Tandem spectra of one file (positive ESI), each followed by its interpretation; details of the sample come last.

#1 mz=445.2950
{"ms2": [[69.0707, 26.2, "C5H9+"], [81.0705, 100.0, "C6H9+"], [93.0705, 23.7, "C7H9+"], [95.0861, 66.6, "C7H11+"], [99.0808, 84.3, "C6H11O+"], [101.0601, 21.4, "C5H9O2+"], [105.0703, 24.3, "C8H9+"], [107.0859, 41.4, "C8H11+"], [109.1016, 86.2, "C8H13+"], [113.0966, 53.6, "C7H13O+"], [119.0862, 28.5, "C9H11+"], [121.1014, 37.1, "C9H13+"], [123.1172, 26.9, "C9H15+"], [140.0683, 83.2], [143.0862, 25.0, "C11H11+"], [145.1013, 28.3, "C11H13+"], [147.1170, 28.7, "C11H15+"], [149.0961, 24.4, "C10H13O+"], [159.1169, 24.7, "C12H15+"], [169.1010, 25.3, "C13H13+"], [171.1172, 25.1, "C13H15+"], [173.0960, 24.7, "C12H13O+"], [185.1337, 21.6, "C14H17+"], [197.1321, 30.9, "C15H17+"], [227.1433, 25.0, "C16H19O+"], [245.1551, 25.5, "C16H21O2+"], [251.1797, 28.6, "C19H23+"], [269.1897, 43.4], [327.2314, 21.7], [329.2462, 73.4], [363.2689, 35.3, "C26H35O+ loss of CH6O4"], [381.2801, 28.8, "C26H37O2+ loss of CH2O2 + H2O"], [399.2914, 46.4, "C26H39O3+ loss of CH2O2"], [409.2731, 58.4], [427.2766, 88.7], [427.3298, 39.9]]}
ID: The ion is C27H41O5+. Estimated probability 0.99. Elutes at 3.9 min.

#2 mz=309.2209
{"ms2": [[81.0704, 4.5, "C6H9+"], [83.0862, 2.2, "C6H11+"], [93.0705, 2.2, "C7H9+"], [95.0862, 2.5, "C7H11+"], [105.0704, 3.6, "C8H9+"], [109.1019, 3.1, "C8H13+"], [119.0860, 4.0, "C9H11+"], [131.0856, 3.0, "C10H11+"], [133.1017, 2.4, "C10H13+"], [135.1166, 2.6, "C10H15+"], [143.0858, 2.1, "C11H11+"], [145.1013, 4.8, "C11H13+"], [147.1166, 3.8, "C11H15+"], [157.1017, 3.4, "C12H13+"], [159.1167, 6.0, "C12H15+"], [169.1014, 2.8, "C13H13+"], [183.1170, 3.9, "C14H15+"], [185.1328, 6.9, "C14H17+"], [197.1327, 5.3, "C15H17+"], [199.1485, 5.9, "C15H19+"], [211.1482, 3.9, "C16H19+ loss of C6H10O"], [213.1635, 3.1, "C16H21+ loss of C6H8O"], [225.1643, 3.6, "C17H21+ loss of C5H8O"], [235.1481, 5.7, "C18H19+ loss of C4H10O"], [237.1637, 4.1, "C18H21+ loss of C4H8O"], [249.1650, 3.1, "C19H21+ loss of C3H8O"], [251.1799, 12.9, "C19H23+ loss of C3H6O"], [253.1581, 2.5], [253.1956, 8.0, "C19H25+ loss of C3H4O"], [255.1723, 3.5], [263.1819, 2.2], [267.1747, 4.3, "C19H23O+ loss of C3H6"], [277.1398, 2.4], [281.2263, 17.7, "C21H29+ loss of CO"], [291.2121, 14.7, "C22H27+ loss of H2O"], [309.2213, 100.0, "precursor"]]}
ID: The ion is C22H29O+. Estimated probability 0.97. Elutes at 4.0 min.

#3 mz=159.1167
{"ms2": [[55.9352, 11.4], [91.0550, 3.3, "C7H7+ loss of C5H8"], [105.0704, 6.7, "C8H9+ loss of C4H6"], [117.0704, 11.5, "C9H9+ loss of C3H6"], [117.9596, 4.4], [128.9508, 7.2], [131.0857, 25.5, "C10H11+ loss of C2H4"], [131.9746, 2.5], [144.0934, 7.6, "C11H12+•"], [146.9614, 7.1], [153.9557, 3.4], [159.1170, 100.0, "precursor"]]}
ID: The ion is C12H15+. Estimated probability 1.00. Elutes at 4.0 min.
Possible structures for C12H16O [M+H-H2O]+ (probability): 0.09 4,6-dimethyl-1,2,3,4-tetrahydronaphthalen-1-ol, Cc1ccc2c(c1)C(C)CCC2O; 0.09 1,6-dimethyl-3,4-dihydro-2H-naphthalen-1-ol, Cc1ccc2c(c1)CCCC2(C)O; 0.05 4,5-dimethyl-1,2,3,4-tetrahydronaphthalen-1-ol, Cc1cccc2c1C(C)CCC2O; 0.03 2,2,5-trimethyl-1,3-dihydroinden-1-ol, Cc1ccc2c(c1)CC(C)(C)C2O; 0.74 other

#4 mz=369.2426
{"ms2": [[81.0705, 18.6, "C6H9+"], [93.0704, 10.0, "C7H9+"], [95.0862, 13.2, "C7H11+"], [105.0702, 15.1, "C8H9+"], [107.0858, 11.4, "C8H11+"], [109.1017, 9.4, "C8H13+"], [119.0862, 8.5, "C9H11+"], [121.1015, 8.1, "C9H13+"], [131.0276, 21.4], [131.0856, 12.0, "C10H11+"], [133.1012, 11.6, "C10H13+"], [145.1014, 13.1, "C11H13+"], [155.0855, 13.4, "C12H11+"], [157.0068, 9.8], [157.1010, 18.6, "C12H13+"], [159.1170, 20.6, "C12H15+"], [161.1329, 7.9, "C12H17+"], [169.1012, 10.2, "C13H13+"], [173.0963, 14.9, "C12H13O+"], [175.1119, 9.5, "C12H15O+"], [183.1169, 10.4, "C14H15+"], [185.1325, 13.5, "C14H17+"], [195.1176, 10.8, "C15H15+"], [197.1328, 10.4, "C15H17+"], [209.1324, 14.8, "C16H17+"], [211.1480, 11.8, "C16H19+"], [213.1287, 7.2, "C15H17O+"], [223.1479, 11.1, "C17H19+"], [225.1628, 8.8], [243.1380, 9.0, "C16H19O2+"], [251.1800, 9.3, "C19H23+"], [253.1958, 11.7, "C19H25+"], [269.1890, 7.9], [333.2216, 23.2, "C24H29O+ loss of 2 H2O"], [351.2322, 69.5, "C24H31O2+ loss of H2O"], [369.2428, 100.0, "precursor"]]}
ID: The ion is C24H33O3+. Estimated probability 0.99. Elutes at 4.0 min.

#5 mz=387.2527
{"ms2": [[81.0706, 12.8, "C6H9+"], [93.0703, 9.2, "C7H9+"], [95.0860, 19.6, "C7H11+"], [101.0601, 10.2, "C5H9O2+"], [105.0705, 10.1, "C8H9+"], [107.0860, 12.6, "C8H11+"], [109.1017, 8.7, "C8H13+"], [119.0861, 16.0, "C9H11+"], [121.1015, 10.2, "C9H13+"], [131.0855, 8.3, "C10H11+"], [133.1014, 8.3, "C10H13+"], [135.1169, 8.4, "C10H15+"], [145.1016, 15.5, "C11H13+"], [147.1172, 12.7, "C11H15+"], [149.0962, 7.6, "C10H13O+"], [157.1008, 17.5, "C12H13+"], [159.1172, 17.2, "C12H15+"], [161.1329, 7.9, "C12H17+"], [171.1170, 14.3, "C13H15+"], [175.1122, 13.9, "C12H15O+"], [185.1328, 8.8, "C14H17+"], [197.1327, 12.3, "C15H17+"], [209.1330, 10.7, "C16H17+"], [211.1483, 12.2, "C16H19+"], [223.1489, 10.9, "C17H19+"], [227.1432, 10.4, "C16H19O+"], [243.1382, 12.8, "C16H19O2+"], [253.1951, 18.9, "C19H25+"], [271.2059, 12.6, "C19H27O+"], [323.2368, 9.1], [333.2230, 15.4, "C24H29O+ loss of 3 H2O"], [341.2490, 8.7, "C23H33O2+ loss of CH2O2"], [351.2323, 51.0, "C24H31O2+ loss of 2 H2O"], [352.2353, 8.0], [369.2425, 93.1, "C24H33O3+ loss of H2O"], [387.2538, 100.0, "precursor"]]}
ID: The ion is C24H35O4+. Estimated probability 1.00. Elutes at 4.0 min.

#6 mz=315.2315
{"ms2": [[67.0550, 5.2, "C5H7+"], [81.0705, 13.2, "C6H9+"], [91.0548, 5.8, "C7H7+"], [93.0704, 12.7, "C7H9+"], [95.0861, 11.2, "C7H11+"], [105.0703, 16.9, "C8H9+"], [107.0860, 18.7, "C8H11+"], [109.1015, 16.7, "C8H13+"], [119.0857, 13.2, "C9H11+"], [121.1015, 19.7, "C9H13+"], [131.0856, 10.0, "C10H11+"], [133.1012, 17.8, "C10H13+"], [135.1169, 14.9, "C10H15+"], [145.1013, 17.5, "C11H13+"], [147.0807, 4.8, "C10H11O+"], [147.1169, 43.2, "C11H15+"], [149.1326, 10.0, "C11H17+"], [151.1117, 6.8, "C10H15O+"], [157.1014, 12.2, "C12H13+"], [159.1170, 16.6, "C12H15+"], [161.1328, 22.8, "C12H17+"], [171.1171, 7.0, "C13H15+"], [173.0966, 4.7, "C12H13O+"], [173.1327, 6.5, "C13H17+"], [175.1118, 22.1, "C12H15O+"], [177.1274, 7.0, "C12H17O+"], [185.1324, 7.6, "C14H17+"], [189.1275, 5.0, "C13H17O+"], [193.1227, 5.7, "C12H17O2+"], [241.1951, 21.5, "C18H25+ loss of C3H6O2"], [251.1793, 6.3, "C19H23+ loss of C2H8O2"], [269.1897, 11.6], [279.2111, 14.6, "C21H27+ loss of 2 H2O"], [297.1855, 8.9], [297.2214, 38.9, "C21H29O+ loss of H2O"], [315.2324, 100.0, "precursor"]]}
ID: The ion is C21H31O2+. Likely class: Steroids and steroid derivatives. Estimated probability 1.00. Elutes at 4.0 min.

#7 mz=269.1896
{"ms2": [[50.9781, 2.0], [52.9024, 2.5], [69.0703, 3.6, "C5H9+"], [70.9946, 2.5], [81.0704, 4.4, "C6H9+"], [93.0704, 3.7, "C7H9+"], [95.0863, 7.1, "C7H11+"], [105.0702, 3.4, "C8H9+"], [107.0860, 7.0, "C8H11+"], [109.1013, 3.8, "C8H13+"], [121.1013, 4.6, "C9H13+"], [131.0856, 2.6, "C10H11+"], [135.1176, 3.3, "C10H15+"], [143.0855, 4.6, "C11H11+"], [145.1012, 12.5, "C11H13+"], [147.1166, 5.3, "C11H15+"], [155.0853, 3.9, "C12H11+"], [157.1003, 4.4], [159.1169, 9.5, "C12H15+"], [169.1011, 5.6, "C13H13+"], [173.0960, 3.7, "C12H13O+ loss of C7H12"], [175.1119, 11.0, "C12H15O+ loss of C7H10"], [181.1011, 3.9, "C14H13+ loss of C5H12O"], [183.1167, 3.3, "C14H15+ loss of C5H10O"], [187.1113, 4.9, "C13H15O+ loss of C6H10"], [189.1278, 5.4, "C13H17O+ loss of C6H8"], [195.1169, 10.0, "C15H15+ loss of C4H10O"], [209.1328, 9.8, "C16H17+ loss of C3H8O"], [211.1486, 3.8, "C16H19+ loss of C3H6O"], [213.1273, 6.8, "C15H17O+ loss of C4H8"], [223.1488, 5.4, "C17H19+ loss of C2H6O"], [241.1953, 10.3, "C18H25+ loss of CO"], [251.1795, 21.9, "C19H23+ loss of H2O"], [269.1903, 100.0, "precursor"]]}
ID: The ion is C19H25O+. Estimated probability 1.00. Elutes at 4.0 min.
Possible structures (probability): 0.14 CC12CCC(O)CC1=CCC1=C2CCC2(C)C(=O)CCC12 as [M+H-H2O]+; 0.13 CC12CCC3C(C=CC4=CC=CCC43C)C1CCC2=O as [M+H]+; 0.73 other

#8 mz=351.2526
{"ms2": [[67.0549, 15.5, "C5H7+"], [79.0549, 14.4, "C6H7+"], [81.0705, 35.2, "C6H9+"], [91.0548, 13.7, "C7H7+"], [93.0704, 33.9, "C7H9+"], [95.0860, 33.3, "C7H11+"], [105.0704, 28.5, "C8H9+"], [107.0860, 51.7, "C8H11+"], [109.1016, 28.3, "C8H13+"], [119.0858, 31.4, "C9H11+"], [121.1014, 44.8, "C9H13+"], [131.0856, 16.6, "C10H11+"], [133.1014, 48.8, "C10H13+"], [135.1170, 34.4, "C10H15+"], [143.0855, 13.5, "C11H11+"], [145.1013, 36.2, "C11H13+"], [147.1169, 72.1, "C11H15+"], [149.1326, 26.0, "C11H17+"], [151.1118, 23.3, "C10H15O+"], [157.1012, 20.7, "C12H13+"], [159.1170, 39.5, "C12H15+"], [161.1325, 23.2, "C12H17+"], [171.1168, 22.7, "C13H15+"], [173.1326, 20.8, "C13H17+"], [175.1119, 21.1, "C12H15O+"], [177.1275, 14.2, "C12H17O+"], [185.1327, 19.0, "C14H17+"], [189.1274, 12.9, "C13H17O+"], [197.1326, 14.6], [253.1952, 14.7, "C19H25+ loss of C2H10O4"], [255.2111, 13.4, "C19H27+ loss of C2H8O4"], [279.2108, 42.7, "C21H27+ loss of H8O4"], [297.2213, 100.0, "C21H29O+ loss of 3 H2O"], [315.2320, 99.9, "C21H31O2+ loss of 2 H2O"], [333.2432, 58.4, "C21H33O3+ loss of H2O"], [351.2560, 43.9, "precursor"]]}
ID: Ion C21H35O4+, likely [M+H]+ of C21H34O4; structure open. Likely class: Steroids and steroid derivatives. Estimated probability 0.95. Elutes at 4.0 min.
Possible structures for C21H34O4 [M+H]+ (probability): 0.30 3alpha,20alpha,21-Trihydroxy-5beta-pregnane-11-one, CC12CC(=O)C3C(CCC4CC(O)CCC43C)C1CCC2C(O)CO; 0.07 Pregnanetriolone, CC(O)C1(O)CCC2C3CCC4CC(O)CCC4(C)C3C(=O)CC21C; 0.63 other

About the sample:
Species: Rattus norvegicus
Instrument: Q Exactive
Study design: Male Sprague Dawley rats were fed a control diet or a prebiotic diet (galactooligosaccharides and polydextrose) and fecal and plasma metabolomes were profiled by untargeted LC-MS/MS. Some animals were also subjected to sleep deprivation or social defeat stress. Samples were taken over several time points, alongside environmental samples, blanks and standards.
Sample metadata: sleep: sleep deprivation; method: C18 reverse phase, positive mode, Q Exactive; treatment: control diet; extract: methanol-water methanol-water (1:1); time: time point 3; strain: Sprague Dawley; material: feces; latitude and longitude as deposited: 42.06 N, 87.67 W
Project: ONR Primary - Stool and Plasma
